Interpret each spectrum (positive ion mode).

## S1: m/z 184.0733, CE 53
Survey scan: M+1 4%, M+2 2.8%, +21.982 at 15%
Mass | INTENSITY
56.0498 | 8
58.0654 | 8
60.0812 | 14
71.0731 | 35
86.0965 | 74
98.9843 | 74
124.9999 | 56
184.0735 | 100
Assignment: The ion is C5H15NO4P+. RT = 870 s.
Peak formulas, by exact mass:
  184.0735 = C5H15NO4P+ precursor
  124.9999 = C2H6O4P+ (C3H9N lost)
  98.9843 = H4O4P+ (C5H11N lost)
  86.0965 = C5H12N+ (H3PO4 lost)
  60.0812 = C3H10N+
  58.0654 = C3H8N+
  56.0498 = C3H6N+

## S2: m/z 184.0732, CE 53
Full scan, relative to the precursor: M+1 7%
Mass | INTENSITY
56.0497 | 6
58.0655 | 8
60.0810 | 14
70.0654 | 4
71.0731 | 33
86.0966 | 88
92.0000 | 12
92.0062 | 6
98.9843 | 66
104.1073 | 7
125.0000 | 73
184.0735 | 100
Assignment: The ion is C5H15NO4P+. RT = 809 s.
Peak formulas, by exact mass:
  184.0735 = C5H15NO4P+ precursor
  125.0000 = C2H6O4P+ (C3H9N lost)
  104.1073 = C5H14NO+ (HPO3 lost)
  98.9843 = H4O4P+ (C5H11N lost)
  86.0966 = C5H12N+ (H3PO4 lost)
  70.0654 = C4H8N+
  60.0810 = C3H10N+
  58.0655 = C3H8N+
  56.0497 = C3H6N+

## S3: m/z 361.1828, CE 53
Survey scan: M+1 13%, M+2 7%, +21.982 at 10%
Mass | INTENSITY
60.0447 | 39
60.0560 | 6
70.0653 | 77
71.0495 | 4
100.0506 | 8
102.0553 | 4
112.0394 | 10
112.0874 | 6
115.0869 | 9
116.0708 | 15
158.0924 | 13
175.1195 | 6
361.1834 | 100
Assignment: C13H25N6O6+; most likely C13H24N6O6 as [M+H]+. No structure assigned. RT = 735 s.
Peak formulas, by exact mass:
  361.1834 = C13H25N6O6+ precursor
  175.1195 = C6H15N4O2+
  158.0924 = C6H12N3O2+
  116.0708 = C5H10NO2+
  115.0869 = C5H11N2O+
  112.0874 = C5H10N3+
  112.0394 = C5H6NO2+
  102.0553 = C4H8NO2+
  100.0506 = C3H6N3O+
  71.0495 = C4H7O+
  70.0653 = C4H8N+
  60.0447 = C2H6NO+

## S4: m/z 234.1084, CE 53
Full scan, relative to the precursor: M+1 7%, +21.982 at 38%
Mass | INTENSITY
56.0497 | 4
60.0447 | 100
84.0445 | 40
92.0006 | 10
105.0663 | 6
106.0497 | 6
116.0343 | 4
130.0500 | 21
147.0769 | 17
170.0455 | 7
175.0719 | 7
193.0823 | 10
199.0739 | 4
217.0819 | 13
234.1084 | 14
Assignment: C8H16N3O5+; most likely C8H15N3O5 as [M+H]+. No structure assigned. Likely class: Carboxylic acids and derivatives. RT = 838 s.
Ranked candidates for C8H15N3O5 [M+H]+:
  Ser-Gln, NC(=O)CCC(NC(=O)C(N)CO)C(=O)O: 31%
  Serinyl-Gamma-glutamate, NC(CCC(=O)NC(=O)C(N)CO)C(=O)O: 4%
  other: 65%
Peak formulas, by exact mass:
  234.1084 = C8H16N3O5+ precursor
  217.0819 = C8H13N2O5+ (NH3 lost)
  193.0823 = C6H13N2O5+ (C2H3N lost)
  175.0719 = C6H11N2O4+ (C2H5NO lost)
  170.0455 = C7H8NO4+ (CH8N2O lost)
  147.0769 = C5H11N2O3+ (C3H5NO2 lost)
  130.0500 = C5H8NO3+
  116.0343 = C4H6NO3+
  106.0497 = C3H8NO3+
  105.0663 = C3H9N2O2+
  84.0445 = C4H6NO+
  60.0447 = C2H6NO+
  56.0497 = C3H6N+

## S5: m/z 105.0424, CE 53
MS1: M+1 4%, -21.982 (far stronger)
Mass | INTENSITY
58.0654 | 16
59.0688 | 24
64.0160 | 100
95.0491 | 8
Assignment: The ion is C4H6N2Na+. Another ion of the same compound would help confirm this. RT = 847 s.
Peak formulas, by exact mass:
  64.0160 = C2H3NNa+ (C2H3N lost)

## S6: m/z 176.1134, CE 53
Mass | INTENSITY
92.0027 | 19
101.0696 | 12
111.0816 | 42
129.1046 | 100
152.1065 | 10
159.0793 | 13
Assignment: No confident match or formula. RT = 832 s

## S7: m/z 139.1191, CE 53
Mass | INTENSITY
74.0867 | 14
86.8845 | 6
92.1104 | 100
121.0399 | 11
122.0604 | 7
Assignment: No confident match or formula. RT = 780 s

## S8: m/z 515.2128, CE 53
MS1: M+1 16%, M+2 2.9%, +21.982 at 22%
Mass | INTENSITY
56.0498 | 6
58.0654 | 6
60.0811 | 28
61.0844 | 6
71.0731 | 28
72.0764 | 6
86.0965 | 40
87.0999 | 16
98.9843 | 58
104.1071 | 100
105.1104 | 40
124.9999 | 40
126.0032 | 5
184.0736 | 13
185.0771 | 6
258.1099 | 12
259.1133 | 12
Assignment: The ion is C16H41N2O12P2+. RT = 806 s.
Ranked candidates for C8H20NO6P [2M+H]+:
  Glycero-3-phosphocholine, C[N+](C)(C)CCOP(=O)([O-])OCC(O)CO: 30%
  other: 70%
Peak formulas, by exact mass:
  258.1099 = C8H21NO6P+
  184.0736 = C5H15NO4P+
  124.9999 = C2H6O4P+
  104.1071 = C5H14NO+
  98.9843 = H4O4P+
  86.0965 = C5H12N+
  60.0811 = C3H10N+
  58.0654 = C3H8N+
  56.0498 = C3H6N+

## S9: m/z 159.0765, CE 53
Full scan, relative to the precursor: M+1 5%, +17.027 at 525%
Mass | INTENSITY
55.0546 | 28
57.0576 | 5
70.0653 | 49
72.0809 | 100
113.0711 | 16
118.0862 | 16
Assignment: The ion is C6H11N2O3+. RT = 754 s.
Peak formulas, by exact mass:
  113.0711 = C5H9N2O+ (CH2O2 lost)
  72.0809 = C4H10N+ (C2HNO3 lost)
  70.0653 = C4H8N+ (C2H3NO3 lost)
  55.0546 = C4H7+

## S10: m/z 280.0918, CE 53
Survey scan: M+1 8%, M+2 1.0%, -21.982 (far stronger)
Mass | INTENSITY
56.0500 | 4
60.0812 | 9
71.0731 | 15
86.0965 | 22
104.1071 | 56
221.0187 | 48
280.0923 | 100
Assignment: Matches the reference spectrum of Glycero-3-phosphocholine. Formula C8H20NO6P, ion [M+Na]+, structure C[N+](C)(C)CCOP(=O)([O-])OCC(O)CO. RT = 802 s.
Peak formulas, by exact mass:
  280.0923 = C8H20NNaO6P+ precursor
  221.0187 = C5H11NaO6P+ (C3H9N lost)
  104.1071 = C5H14NO+ choline
  86.0965 = C5H12N+
  60.0812 = C3H10N+ protonated trimethylamine

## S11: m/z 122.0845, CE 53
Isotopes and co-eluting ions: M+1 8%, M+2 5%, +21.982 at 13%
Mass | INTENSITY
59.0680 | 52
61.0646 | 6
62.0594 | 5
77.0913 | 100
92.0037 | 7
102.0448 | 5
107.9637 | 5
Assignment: Unknown. RT = 741 s

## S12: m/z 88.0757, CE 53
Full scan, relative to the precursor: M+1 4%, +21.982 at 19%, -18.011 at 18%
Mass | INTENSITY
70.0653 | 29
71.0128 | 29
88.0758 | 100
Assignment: C4H10NO+; most likely C4H9NO as [M+H]+. No structure assigned. RT = 815 s.
Ranked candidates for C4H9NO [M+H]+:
  2-(1-Aziridinyl)ethanol, OCCN1CC1: 15%
  pyrrolidin-3-ol, OC1CCNC1: 6%
  Morpholine, C1COCCN1: 6%
  3-aminobutan-2-one, CC(=O)C(C)N: 4%
  other: 69%
Peak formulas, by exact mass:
  88.0758 = C4H10NO+ precursor
  70.0653 = C4H8N+ (H2O lost)

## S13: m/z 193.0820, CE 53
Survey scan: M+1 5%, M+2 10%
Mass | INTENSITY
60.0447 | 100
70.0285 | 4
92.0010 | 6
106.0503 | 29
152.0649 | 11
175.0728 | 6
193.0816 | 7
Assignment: The ion is C6H13N2O5+. May be an in-source fragment. RT = 835 s.
Peak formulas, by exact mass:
  193.0816 = C6H13N2O5+ precursor
  106.0503 = C3H8NO3+ (C3H5NO2 lost)
  70.0285 = C3H4NO+
  60.0447 = C2H6NO+

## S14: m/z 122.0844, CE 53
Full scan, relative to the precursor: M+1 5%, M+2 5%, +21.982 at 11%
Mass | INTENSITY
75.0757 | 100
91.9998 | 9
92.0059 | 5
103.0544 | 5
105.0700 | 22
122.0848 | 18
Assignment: Unassigned. RT = 809 s

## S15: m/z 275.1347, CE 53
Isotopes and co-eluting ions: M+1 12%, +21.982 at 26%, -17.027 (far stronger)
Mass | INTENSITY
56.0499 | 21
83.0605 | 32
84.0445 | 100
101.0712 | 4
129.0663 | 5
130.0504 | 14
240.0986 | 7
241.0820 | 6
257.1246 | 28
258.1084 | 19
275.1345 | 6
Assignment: C10H19N4O5+; most likely C10H18N4O5 as [M+H]+. No structure assigned. RT = 822 s.
Ranked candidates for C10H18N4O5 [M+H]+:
  H-Gln-Gln-OH, NC(=O)CCC(N)C(=O)NC(CCC(N)=O)C(=O)O: 18%
  Glutaminyl-Gamma-glutamate, NC(=O)CCC(N)C(=O)NC(=O)CCC(N)C(=O)O: 3%
  other: 79%
Peak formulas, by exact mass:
  275.1345 = C10H19N4O5+ precursor
  258.1084 = C10H16N3O5+ (NH3 lost)
  257.1246 = C10H17N4O4+ (H2O lost)
  240.0986 = C10H14N3O4+ (H2O + NH3 lost)
  130.0504 = C5H8NO3+
  129.0663 = C5H9N2O2+
  101.0712 = C4H9N2O+
  84.0445 = C4H6NO+
  83.0605 = C4H7N2+
  56.0499 = C3H6N+

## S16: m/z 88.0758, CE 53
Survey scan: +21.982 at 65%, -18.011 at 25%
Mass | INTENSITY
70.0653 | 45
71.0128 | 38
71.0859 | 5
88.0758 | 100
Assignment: C4H10NO+; most likely C4H9NO as [M+H]+. No structure assigned. RT = 748 s.
Ranked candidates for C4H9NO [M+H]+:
  2-(1-Aziridinyl)ethanol, OCCN1CC1: 32%
  pyrrolidin-3-ol, OC1CCNC1: 6%
  3-aminobutan-2-one, CC(=O)C(C)N: 5%
  other: 57%
Peak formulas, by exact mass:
  88.0758 = C4H10NO+ precursor
  70.0653 = C4H8N+ (H2O lost)

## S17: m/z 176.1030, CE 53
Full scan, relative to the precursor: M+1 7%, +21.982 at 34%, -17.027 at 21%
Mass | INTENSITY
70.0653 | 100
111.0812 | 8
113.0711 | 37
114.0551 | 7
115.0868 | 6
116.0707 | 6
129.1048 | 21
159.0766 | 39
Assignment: [M+H]+ of Citrulline (C6H13N3O3); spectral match. NC(=O)NCCCC(N)C(=O)O. RT = 751 s.
Peak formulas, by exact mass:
  159.0766 = C6H11N2O3+ (NH3 lost)
  116.0707 = C5H10NO2+ (CH4N2O lost)
  115.0868 = C5H11N2O+ (CH3NO2 lost)
  114.0551 = C5H8NO2+ (CH6N2O lost)
  113.0711 = C5H9N2O+ (CH5NO2 lost)
  70.0653 = C4H8N+

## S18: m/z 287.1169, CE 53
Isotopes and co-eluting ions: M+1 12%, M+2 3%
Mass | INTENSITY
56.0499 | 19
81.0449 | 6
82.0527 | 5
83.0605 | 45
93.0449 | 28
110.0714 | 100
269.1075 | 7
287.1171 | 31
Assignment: C11H19N4O3S+; most likely C11H18N4O3S as [M+H]+. No structure assigned. RT = 867 s.
Ranked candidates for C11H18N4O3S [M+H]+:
  Histidylmethionine, CSCCC(NC(=O)C(N)Cc1c[nH]cn1)C(=O)O: 30%
  methionylhistidine, CSCCC(N)C(=O)NC(Cc1cnc[nH]1)C(=O)O: 5%
  other: 65%
Peak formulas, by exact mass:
  287.1171 = C11H19N4O3S+ precursor
  269.1075 = C11H17N4O2S+ (H2O lost)
  110.0714 = C5H8N3+
  93.0449 = C5H5N2+
  83.0605 = C4H7N2+
  81.0449 = C4H5N2+
  56.0499 = C3H6N+

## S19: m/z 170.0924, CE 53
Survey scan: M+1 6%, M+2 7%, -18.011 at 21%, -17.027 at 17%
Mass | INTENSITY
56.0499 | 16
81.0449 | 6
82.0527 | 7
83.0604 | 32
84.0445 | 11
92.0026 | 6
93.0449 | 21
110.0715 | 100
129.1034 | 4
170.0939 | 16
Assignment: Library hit: Histidine methyl ester; C7H11N3O2; [M+H]+; COC(=O)C(N)Cc1cnc[nH]1. RT = 748 s.
Peak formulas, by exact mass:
  170.0939 = C7H12N3O2+ precursor
  110.0715 = C5H8N3+ histidine immonium
  93.0449 = C5H5N2+ (C2H7NO2 lost)
  83.0604 = C4H7N2+ (C3H5NO2 lost)
  81.0449 = C4H5N2+ (C3H7NO2 lost)
  56.0499 = C3H6N+

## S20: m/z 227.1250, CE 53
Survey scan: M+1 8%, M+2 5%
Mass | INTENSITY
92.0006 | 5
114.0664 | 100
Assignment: The ion is C8H15N6O2+. RT = 758 s.
Peak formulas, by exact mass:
  114.0664 = C4H8N3O+

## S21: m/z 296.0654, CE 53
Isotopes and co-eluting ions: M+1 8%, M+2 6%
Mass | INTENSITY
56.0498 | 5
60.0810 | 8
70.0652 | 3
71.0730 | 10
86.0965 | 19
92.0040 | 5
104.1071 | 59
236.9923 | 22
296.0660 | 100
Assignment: Glycero-3-phosphocholine, C[N+](C)(C)CCOP(=O)([O-])OCC(O)CO; C8H20NO6P, [M+K]+. No standard was run. RT = 806 s.
Ranked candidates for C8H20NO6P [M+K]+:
  Glycero-3-phosphocholine, C[N+](C)(C)CCOP(=O)([O-])OCC(O)CO: 92%
  other: 8%
Peak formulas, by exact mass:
  296.0660 = C8H20KNO6P+ precursor
  236.9923 = C5H11KO6P+ (C3H9N lost)
  104.1071 = C5H14NO+ choline
  86.0965 = C5H12N+
  70.0652 = C4H8N+
  60.0810 = C3H10N+ protonated trimethylamine
  56.0498 = C3H6N+

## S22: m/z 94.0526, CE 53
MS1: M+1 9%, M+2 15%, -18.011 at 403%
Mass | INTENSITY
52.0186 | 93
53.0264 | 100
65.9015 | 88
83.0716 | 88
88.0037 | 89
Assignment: Unknown. RT = 784 s

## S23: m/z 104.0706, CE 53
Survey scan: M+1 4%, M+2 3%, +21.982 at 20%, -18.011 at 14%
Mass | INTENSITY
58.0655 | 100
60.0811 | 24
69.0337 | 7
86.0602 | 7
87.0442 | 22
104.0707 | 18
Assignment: C4H10NO2+; most likely C4H9NO2 as [M+H]+. No structure assigned. RT = 728 s.
Peak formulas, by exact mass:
  104.0707 = C4H10NO2+ precursor
  87.0442 = C4H7O2+ (NH3 lost)
  86.0602 = C4H8NO+ (H2O lost)
  69.0337 = C4H5O+ (H2O + NH3 lost)
  60.0811 = C3H10N+ (CO2 lost)
  58.0655 = C3H8N+ (CH2O2 lost)

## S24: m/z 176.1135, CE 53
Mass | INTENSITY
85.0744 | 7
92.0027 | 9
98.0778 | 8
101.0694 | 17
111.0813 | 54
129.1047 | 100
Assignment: Unassigned. RT = 854 s

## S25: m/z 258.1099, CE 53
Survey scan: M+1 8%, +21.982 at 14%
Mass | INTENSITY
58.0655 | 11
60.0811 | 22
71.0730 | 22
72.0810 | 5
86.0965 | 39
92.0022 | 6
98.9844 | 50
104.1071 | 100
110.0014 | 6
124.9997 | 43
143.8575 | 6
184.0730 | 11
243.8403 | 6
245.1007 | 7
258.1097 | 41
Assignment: Putatively Glycero-3-phosphocholine (C8H20NO6P, [M+H]+): C[N+](C)(C)CCOP(=O)([O-])OCC(O)CO Alternative with the same formula: LPE O-3:0 (CCCOCC(O)COP(=O)(O)OCCN). RT = 845 s.
Peak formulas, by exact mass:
  258.1097 = C8H21NO6P+ precursor
  184.0730 = C5H15NO4P+ (C3H6O2 lost)
  124.9997 = C2H6O4P+
  104.1071 = C5H14NO+
  98.9844 = H4O4P+
  86.0965 = C5H12N+
  60.0811 = C3H10N+
  58.0655 = C3H8N+

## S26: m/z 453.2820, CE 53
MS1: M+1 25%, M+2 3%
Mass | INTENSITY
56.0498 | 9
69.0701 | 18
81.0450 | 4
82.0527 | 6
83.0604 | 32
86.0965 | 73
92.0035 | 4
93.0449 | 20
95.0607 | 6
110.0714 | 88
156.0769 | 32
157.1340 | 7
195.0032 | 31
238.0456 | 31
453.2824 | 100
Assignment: C21H37N6O5+; most likely C21H36N6O5 as [M+H]+. No structure assigned. RT = 767 s.
Ranked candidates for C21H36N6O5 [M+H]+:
  CCC(C)C(N)C(=O)NC(C)C(=O)NC(C(=O)NC(Cc1cnc[nH]1)C(=O)O)C(C)CC (in silico): 7%
  CCC(C)C(N)C(=O)NC(C)C(=O)NC(CC(C)C)C(=O)NC(Cc1cnc[nH]1)C(=O)O (in silico): 3%
  other: 90%
Peak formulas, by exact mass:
  453.2824 = C21H37N6O5+ precursor
  238.0456 = C9H8N3O5+
  157.1340 = C8H17N2O+
  156.0769 = C6H10N3O2+
  110.0714 = C5H8N3+
  95.0607 = C5H7N2+
  93.0449 = C5H5N2+
  86.0965 = C5H12N+
  83.0604 = C4H7N2+
  81.0450 = C4H5N2+
  69.0701 = C5H9+
  56.0498 = C3H6N+

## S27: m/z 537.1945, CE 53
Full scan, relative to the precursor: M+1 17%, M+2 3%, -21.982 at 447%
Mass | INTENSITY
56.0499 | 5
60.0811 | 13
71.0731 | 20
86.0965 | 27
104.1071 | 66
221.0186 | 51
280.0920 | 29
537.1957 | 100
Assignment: The ion is C16H40N2NaO12P2+. RT = 805 s.
Ranked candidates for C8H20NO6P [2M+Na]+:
  Glycero-3-phosphocholine, C[N+](C)(C)CCOP(=O)([O-])OCC(O)CO: 30%
  other: 70%
Peak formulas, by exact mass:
  537.1957 = C16H40N2NaO12P2+ precursor
  280.0920 = C8H20NNaO6P+
  104.1071 = C5H14NO+
  86.0965 = C5H12N+
  60.0811 = C3H10N+
  56.0499 = C3H6N+

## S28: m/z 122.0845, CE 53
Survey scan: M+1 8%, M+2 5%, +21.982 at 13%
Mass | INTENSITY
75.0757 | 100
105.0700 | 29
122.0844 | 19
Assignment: Unknown. RT = 741 s

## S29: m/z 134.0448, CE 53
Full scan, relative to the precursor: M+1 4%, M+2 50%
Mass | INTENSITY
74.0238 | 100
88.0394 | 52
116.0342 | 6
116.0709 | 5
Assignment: Aspartic acid, NC(CC(=O)O)C(=O)O; C4H7NO4, [M+H]+. No standard was run. Likely class: Carboxylic acids and derivatives. RT = 725 s.
Ranked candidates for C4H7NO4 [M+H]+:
  Aspartic acid, NC(CC(=O)O)C(=O)O: 96%
  other: 4%
Peak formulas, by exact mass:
  116.0342 = C4H6NO3+ (H2O lost)
  88.0394 = C3H6NO2+ (CH2O2 lost)
  74.0238 = C2H4NO2+ (C2H4O2 lost)

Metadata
Acquired on: Thermo Q Exactive Orbitrap
Sample: run type: pooled QC; material: Duodenum; sample source: Quality Control; treatment group: Quality Control; chromatography: HILIC; Merck SeQuant ZIC-HILIC (150 x 2.1 mm, 5 µm)
Dataset: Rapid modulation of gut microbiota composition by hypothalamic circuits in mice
